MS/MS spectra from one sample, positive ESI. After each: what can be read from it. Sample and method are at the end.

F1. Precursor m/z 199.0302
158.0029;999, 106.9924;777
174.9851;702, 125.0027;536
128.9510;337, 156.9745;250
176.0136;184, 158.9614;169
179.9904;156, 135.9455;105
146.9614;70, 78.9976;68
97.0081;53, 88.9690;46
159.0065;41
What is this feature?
Unassigned. Retention time: 0.8 min.

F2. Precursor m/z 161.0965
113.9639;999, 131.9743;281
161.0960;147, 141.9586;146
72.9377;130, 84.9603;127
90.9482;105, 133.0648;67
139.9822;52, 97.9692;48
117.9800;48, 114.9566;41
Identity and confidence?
Not annotated. Retention time: 0.4 min.

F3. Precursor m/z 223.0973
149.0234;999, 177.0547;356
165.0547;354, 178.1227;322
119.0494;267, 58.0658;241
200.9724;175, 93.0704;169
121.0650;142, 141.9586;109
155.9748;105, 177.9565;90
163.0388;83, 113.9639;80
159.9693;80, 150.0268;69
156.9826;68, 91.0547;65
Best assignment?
C12H15O4+; most likely C12H14O4 as [M+H]+. No structure assigned. Retention time: 0.5 min.
Peaks:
  91.0547: C7H7+
  93.0704: C7H9+
  119.0494: C8H7O+
  121.0650: C8H9O+
  149.0234: C8H5O3+ loss of C4H10O
  163.0388: C9H7O3+ loss of C3H8O
  165.0547: C9H9O3+ loss of C3H6O
  177.0547: C10H9O3+ loss of C2H6O

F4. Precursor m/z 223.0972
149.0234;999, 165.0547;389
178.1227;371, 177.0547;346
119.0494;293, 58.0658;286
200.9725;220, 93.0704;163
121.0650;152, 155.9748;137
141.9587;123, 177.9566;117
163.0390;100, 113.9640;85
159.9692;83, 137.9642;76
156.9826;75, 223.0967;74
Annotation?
C12H15O4+; most likely C12H14O4 as [M+H]+. No structure assigned. Retention time: 0.4 min.
Peaks:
  93.0704: C7H9+
  119.0494: C8H7O+
  121.0650: C8H9O+
  149.0234: C8H5O3+ loss of C4H10O
  163.0390: C9H7O3+ loss of C3H8O
  165.0547: C9H9O3+ loss of C3H6O
  177.0547: C10H9O3+ loss of C2H6O
  223.0967: precursor

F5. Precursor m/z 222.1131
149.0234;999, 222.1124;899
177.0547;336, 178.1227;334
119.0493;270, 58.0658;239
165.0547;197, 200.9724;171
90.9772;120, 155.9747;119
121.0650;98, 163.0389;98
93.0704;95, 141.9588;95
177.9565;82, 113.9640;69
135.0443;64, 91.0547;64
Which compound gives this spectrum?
Composition C12H16NO3+; not identified further. Retention time: 0.4 min.
Structure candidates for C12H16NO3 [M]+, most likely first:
  C[N+](C)(C)CC(=O)c1ccc(C(=O)O)cc1 (in silico) (0.10)
  [2-(1,3-benzodioxol-5-yl)-2-oxoethyl]-trimethylazanium, C[N+](C)(C)CC(=O)c1ccc2c(c1)OCO2 (0.03)
  none of these (0.87)
Peaks:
  58.0658: C3H8N+
  91.0547: C7H7+
  93.0704: C7H9+
  119.0493: C8H7O+
  121.0650: C8H9O+
  135.0443: C8H7O2+ loss of C4H9NO
  149.0234: C8H5O3+ loss of C4H11N
  163.0389: C9H7O3+ loss of C3H9N
  165.0547: C9H9O3+ loss of C3H7N
  177.0547: C10H9O3+ loss of C2H7N
  178.1227: C11H16NO+ loss of CO2
  222.1124: precursor

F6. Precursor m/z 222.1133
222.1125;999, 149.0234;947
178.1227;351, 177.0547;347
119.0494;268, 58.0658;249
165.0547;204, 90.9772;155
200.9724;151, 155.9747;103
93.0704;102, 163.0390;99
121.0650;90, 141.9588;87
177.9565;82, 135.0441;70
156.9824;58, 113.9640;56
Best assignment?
Composition C12H16NO3+; not identified further. Retention time: 0.6 min.
Structure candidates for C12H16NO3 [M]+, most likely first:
  C[N+](C)(C)CC(=O)c1ccc(C(=O)O)cc1 (in silico) (0.10)
  [2-(1,3-benzodioxol-5-yl)-2-oxoethyl]-trimethylazanium, C[N+](C)(C)CC(=O)c1ccc2c(c1)OCO2 (0.03)
  none of these (0.87)
Peaks:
  58.0658: C3H8N+
  93.0704: C7H9+
  119.0494: C8H7O+
  121.0650: C8H9O+
  135.0441: C8H7O2+ loss of C4H9NO
  149.0234: C8H5O3+ loss of C4H11N
  163.0390: C9H7O3+ loss of C3H9N
  165.0547: C9H9O3+ loss of C3H7N
  177.0547: C10H9O3+ loss of C2H7N
  178.1227: C11H16NO+ loss of CO2
  222.1125: precursor

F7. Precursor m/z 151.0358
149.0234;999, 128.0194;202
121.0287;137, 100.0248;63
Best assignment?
Unknown. Retention time: 0.5 min.

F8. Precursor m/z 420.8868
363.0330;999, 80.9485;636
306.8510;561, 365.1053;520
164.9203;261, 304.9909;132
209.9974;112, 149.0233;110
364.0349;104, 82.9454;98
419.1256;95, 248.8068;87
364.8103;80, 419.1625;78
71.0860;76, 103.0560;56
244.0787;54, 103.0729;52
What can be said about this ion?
Not annotated. Retention time: 0.9 min.

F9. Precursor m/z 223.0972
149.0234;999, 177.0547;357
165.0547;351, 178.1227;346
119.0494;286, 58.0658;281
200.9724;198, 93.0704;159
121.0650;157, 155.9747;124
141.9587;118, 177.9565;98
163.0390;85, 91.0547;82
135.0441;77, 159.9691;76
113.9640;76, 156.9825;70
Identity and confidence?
C12H15O4+; most likely C12H14O4 as [M+H]+. No structure assigned. Retention time: 0.6 min.
Peaks:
  91.0547: C7H7+
  93.0704: C7H9+
  119.0494: C8H7O+
  121.0650: C8H9O+
  135.0441: C8H7O2+ loss of C4H8O2
  149.0234: C8H5O3+ loss of C4H10O
  163.0390: C9H7O3+ loss of C3H8O
  165.0547: C9H9O3+ loss of C3H6O
  177.0547: C10H9O3+ loss of C2H6O

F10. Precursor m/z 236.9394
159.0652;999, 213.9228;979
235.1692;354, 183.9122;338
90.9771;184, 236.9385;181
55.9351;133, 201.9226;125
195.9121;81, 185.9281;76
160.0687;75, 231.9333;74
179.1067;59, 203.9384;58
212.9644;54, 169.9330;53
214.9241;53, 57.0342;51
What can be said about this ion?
Unknown. Retention time: 0.6 min.

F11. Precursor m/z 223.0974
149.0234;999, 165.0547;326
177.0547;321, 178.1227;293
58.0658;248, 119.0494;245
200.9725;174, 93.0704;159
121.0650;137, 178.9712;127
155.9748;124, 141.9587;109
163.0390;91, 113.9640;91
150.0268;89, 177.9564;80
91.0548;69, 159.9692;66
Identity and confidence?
C12H15O4+; most likely C12H14O4 as [M+H]+. No structure assigned. Retention time: 0.8 min.
Peaks:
  91.0548: C7H7+
  93.0704: C7H9+
  119.0494: C8H7O+
  121.0650: C8H9O+
  149.0234: C8H5O3+ loss of C4H10O
  163.0390: C9H7O3+ loss of C3H8O
  165.0547: C9H9O3+ loss of C3H6O
  177.0547: C10H9O3+ loss of C2H6O

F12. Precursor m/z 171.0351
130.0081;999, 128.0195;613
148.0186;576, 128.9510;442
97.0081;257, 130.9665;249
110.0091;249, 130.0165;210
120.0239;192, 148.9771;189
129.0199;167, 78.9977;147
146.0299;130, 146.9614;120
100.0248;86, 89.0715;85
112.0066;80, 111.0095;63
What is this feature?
No annotation. Retention time: 0.8 min.

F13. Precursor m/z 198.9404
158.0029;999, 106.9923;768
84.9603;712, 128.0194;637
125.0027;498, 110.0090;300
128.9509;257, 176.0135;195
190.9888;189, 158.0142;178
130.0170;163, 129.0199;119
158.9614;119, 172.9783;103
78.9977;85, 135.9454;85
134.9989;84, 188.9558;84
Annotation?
Not annotated. Retention time: 0.8 min.

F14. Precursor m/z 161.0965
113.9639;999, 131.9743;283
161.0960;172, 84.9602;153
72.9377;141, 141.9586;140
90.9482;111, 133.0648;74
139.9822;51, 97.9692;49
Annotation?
Unassigned. Retention time: 0.7 min.

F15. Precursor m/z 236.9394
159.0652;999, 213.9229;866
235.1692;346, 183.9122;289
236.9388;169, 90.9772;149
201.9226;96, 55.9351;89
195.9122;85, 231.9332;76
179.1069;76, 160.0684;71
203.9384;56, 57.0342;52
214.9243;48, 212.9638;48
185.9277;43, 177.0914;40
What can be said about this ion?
Not annotated. Retention time: 0.5 min.

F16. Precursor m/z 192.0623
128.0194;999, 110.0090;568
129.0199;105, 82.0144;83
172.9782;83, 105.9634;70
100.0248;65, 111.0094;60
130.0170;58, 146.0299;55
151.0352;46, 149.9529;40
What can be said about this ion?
No annotation. Retention time: 0.9 min.

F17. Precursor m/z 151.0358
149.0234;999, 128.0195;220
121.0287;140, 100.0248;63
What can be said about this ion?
No confident match or formula. Retention time: 0.6 min.

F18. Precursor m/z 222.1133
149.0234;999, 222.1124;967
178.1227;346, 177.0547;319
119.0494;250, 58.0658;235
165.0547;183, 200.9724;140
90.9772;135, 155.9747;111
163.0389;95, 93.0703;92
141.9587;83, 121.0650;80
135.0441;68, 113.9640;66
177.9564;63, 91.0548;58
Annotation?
Composition C12H16NO3+; not identified further. Retention time: 0.7 min.
Structure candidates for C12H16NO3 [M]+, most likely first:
  C[N+](C)(C)CC(=O)c1ccc(C(=O)O)cc1 (in silico) (0.10)
  [2-(1,3-benzodioxol-5-yl)-2-oxoethyl]-trimethylazanium, C[N+](C)(C)CC(=O)c1ccc2c(c1)OCO2 (0.03)
  none of these (0.87)
Peaks:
  58.0658: C3H8N+
  91.0548: C7H7+
  93.0703: C7H9+
  119.0494: C8H7O+
  121.0650: C8H9O+
  135.0441: C8H7O2+ loss of C4H9NO
  149.0234: C8H5O3+ loss of C4H11N
  163.0389: C9H7O3+ loss of C3H9N
  165.0547: C9H9O3+ loss of C3H7N
  177.0547: C10H9O3+ loss of C2H7N
  178.1227: C11H16NO+ loss of CO2
  222.1124: precursor

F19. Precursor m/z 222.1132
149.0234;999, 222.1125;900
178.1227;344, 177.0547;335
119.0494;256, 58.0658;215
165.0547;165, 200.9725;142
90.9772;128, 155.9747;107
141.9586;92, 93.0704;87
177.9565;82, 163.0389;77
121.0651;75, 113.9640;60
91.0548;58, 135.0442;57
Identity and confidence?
Composition C12H16NO3+; not identified further. Retention time: 0.5 min.
Structure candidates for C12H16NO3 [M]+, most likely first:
  C[N+](C)(C)CC(=O)c1ccc(C(=O)O)cc1 (in silico) (0.10)
  [2-(1,3-benzodioxol-5-yl)-2-oxoethyl]-trimethylazanium, C[N+](C)(C)CC(=O)c1ccc2c(c1)OCO2 (0.03)
  none of these (0.87)
Peaks:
  58.0658: C3H8N+
  91.0548: C7H7+
  93.0704: C7H9+
  119.0494: C8H7O+
  121.0651: C8H9O+
  135.0442: C8H7O2+ loss of C4H9NO
  149.0234: C8H5O3+ loss of C4H11N
  163.0389: C9H7O3+ loss of C3H9N
  165.0547: C9H9O3+ loss of C3H7N
  177.0547: C10H9O3+ loss of C2H7N
  178.1227: C11H16NO+ loss of CO2
  222.1125: precursor

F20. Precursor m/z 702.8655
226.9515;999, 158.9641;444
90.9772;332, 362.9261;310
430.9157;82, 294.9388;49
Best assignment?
No annotation. Retention time: 0.9 min.

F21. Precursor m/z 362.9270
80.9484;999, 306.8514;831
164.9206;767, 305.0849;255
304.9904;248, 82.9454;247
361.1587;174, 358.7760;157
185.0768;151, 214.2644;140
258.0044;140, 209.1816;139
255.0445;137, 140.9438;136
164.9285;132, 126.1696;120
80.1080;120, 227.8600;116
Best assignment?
No confident match or formula. Retention time: 0.9 min.

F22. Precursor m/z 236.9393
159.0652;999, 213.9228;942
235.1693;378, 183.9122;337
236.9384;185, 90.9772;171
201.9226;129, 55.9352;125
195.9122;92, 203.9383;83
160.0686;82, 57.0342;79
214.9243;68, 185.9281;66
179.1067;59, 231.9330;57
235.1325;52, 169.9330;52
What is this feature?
Not annotated. Retention time: 0.4 min.

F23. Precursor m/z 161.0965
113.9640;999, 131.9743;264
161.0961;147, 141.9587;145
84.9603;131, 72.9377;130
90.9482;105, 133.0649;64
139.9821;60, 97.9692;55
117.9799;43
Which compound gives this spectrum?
Unknown. Retention time: 0.5 min.

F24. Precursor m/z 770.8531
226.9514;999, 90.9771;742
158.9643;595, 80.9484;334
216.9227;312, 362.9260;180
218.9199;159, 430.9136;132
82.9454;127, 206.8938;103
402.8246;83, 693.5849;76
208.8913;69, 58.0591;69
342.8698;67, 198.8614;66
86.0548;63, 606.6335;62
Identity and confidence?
No annotation. Retention time: 0.9 min.

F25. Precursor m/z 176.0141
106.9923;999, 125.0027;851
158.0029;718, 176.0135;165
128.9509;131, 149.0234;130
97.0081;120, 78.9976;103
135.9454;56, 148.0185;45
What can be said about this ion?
Unknown. Retention time: 0.8 min.

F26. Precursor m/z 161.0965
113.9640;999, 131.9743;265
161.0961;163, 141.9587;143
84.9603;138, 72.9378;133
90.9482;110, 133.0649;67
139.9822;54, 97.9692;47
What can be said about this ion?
Unknown. Retention time: 0.6 min.

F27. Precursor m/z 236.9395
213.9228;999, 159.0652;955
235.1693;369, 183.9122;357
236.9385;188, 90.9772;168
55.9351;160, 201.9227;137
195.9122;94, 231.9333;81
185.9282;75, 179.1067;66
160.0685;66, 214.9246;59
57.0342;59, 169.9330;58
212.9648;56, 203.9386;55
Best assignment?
Not annotated. Retention time: 0.8 min.

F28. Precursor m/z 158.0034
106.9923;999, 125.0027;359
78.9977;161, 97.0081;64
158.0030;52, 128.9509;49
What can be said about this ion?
No confident match or formula. Retention time: 0.8 min.

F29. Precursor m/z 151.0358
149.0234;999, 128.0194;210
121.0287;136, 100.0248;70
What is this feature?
Unassigned. Retention time: 0.4 min.

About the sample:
Listed for the study as a whole: Synechococcus, environmental samples
Acquired on: Q Exactive HF-X
Preparation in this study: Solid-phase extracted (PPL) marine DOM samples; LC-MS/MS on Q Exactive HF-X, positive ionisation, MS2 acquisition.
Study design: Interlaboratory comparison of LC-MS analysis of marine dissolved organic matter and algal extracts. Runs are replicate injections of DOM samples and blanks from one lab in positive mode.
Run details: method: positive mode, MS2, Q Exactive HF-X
Project: DOM Interlab-LCMS 2021 - lab 18
Repository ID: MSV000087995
